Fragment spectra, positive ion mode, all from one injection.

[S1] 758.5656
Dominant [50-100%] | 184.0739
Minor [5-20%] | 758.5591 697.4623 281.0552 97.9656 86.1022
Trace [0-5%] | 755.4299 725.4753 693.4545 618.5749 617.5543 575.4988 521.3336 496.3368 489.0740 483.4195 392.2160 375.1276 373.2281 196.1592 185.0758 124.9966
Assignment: Lipid: PC 34:2 (C42H80NO8P, [M+H]+). RT = 732 s.
Peak formulas, by exact mass: 281.0552 C13H14O5P+; 758.5591 C42H81NO8P+ (precursor)

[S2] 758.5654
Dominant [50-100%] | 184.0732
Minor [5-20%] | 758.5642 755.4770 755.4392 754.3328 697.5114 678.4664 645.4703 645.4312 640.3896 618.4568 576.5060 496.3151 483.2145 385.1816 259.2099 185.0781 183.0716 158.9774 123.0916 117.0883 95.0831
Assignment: Level 3: PC 34:2 | C42H80NO8P | [M+H]+. RT = 742 s.
Peak formulas, by exact mass: 184.0732 C5H15NO4P+; 576.5060 C33H71NO4P+ loss of C9H10O4; 697.5114 C40H74O7P+ loss of C2H7NO; 758.5642 C42H81NO8P+ (precursor)

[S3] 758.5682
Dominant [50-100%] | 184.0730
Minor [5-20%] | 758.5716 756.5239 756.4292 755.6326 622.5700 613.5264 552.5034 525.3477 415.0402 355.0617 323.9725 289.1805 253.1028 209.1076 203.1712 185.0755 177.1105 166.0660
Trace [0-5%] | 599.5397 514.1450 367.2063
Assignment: [M+H]+ of PC 34:2, C42H80NO8P (rule-based lipid annotation). Only the total of carbons and double bonds is known. RT = 752 s.
Peak formulas, by exact mass: 166.0660 C12H8N+; 184.0730 C5H15NO4P+; 253.1028 C20H13+; 289.1805 C18H25O3+; 599.5397 C40H71O3+ loss of C2H10NO5P; 758.5716 C42H81NO8P+ (precursor)

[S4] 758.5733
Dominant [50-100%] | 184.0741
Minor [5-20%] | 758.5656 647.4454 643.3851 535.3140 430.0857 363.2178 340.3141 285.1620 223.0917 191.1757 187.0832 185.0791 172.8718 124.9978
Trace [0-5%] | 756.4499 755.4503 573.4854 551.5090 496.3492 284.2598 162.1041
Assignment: PC 34:2, C42H80NO8P, [M+H]+; phosphatidylcholine by its class-specific fragments. RT = 763 s.
Peak formulas, by exact mass: 284.2598 C17H34NO2+; 363.2178 C21H31O5+; 573.4854 C37H65O4+ loss of C5H16NO4P; 758.5656 C42H81NO8P+ (precursor)

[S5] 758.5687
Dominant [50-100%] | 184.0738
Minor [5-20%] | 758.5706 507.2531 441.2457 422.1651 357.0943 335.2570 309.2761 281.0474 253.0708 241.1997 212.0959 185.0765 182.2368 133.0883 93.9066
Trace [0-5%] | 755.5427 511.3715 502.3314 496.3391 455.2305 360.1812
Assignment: Likely formula C42H80NO8P ([M+H]+, ion C42H81NO8P+). Likely class: Glycerophospholipids. RT = 764 s.
Peak formulas, by exact mass: 184.0738 C5H15NO4P+; 309.2761 C20H37O2+; 335.2570 C21H35O3+; 360.1812 C20H26NO5+; 496.3391 C24H51NO7P+; 502.3314 C26H49NO6P+; 511.3715 C26H56O7P+; 758.5706 C42H81NO8P+ (precursor)

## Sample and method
Organism or sample type: Pseudomonas aeruginosa
MS platform: maXis
This injection: strain: PACF09; treatment: no bicarbonate (control)
Project: Bicarbonate and Pseudomonas 3D
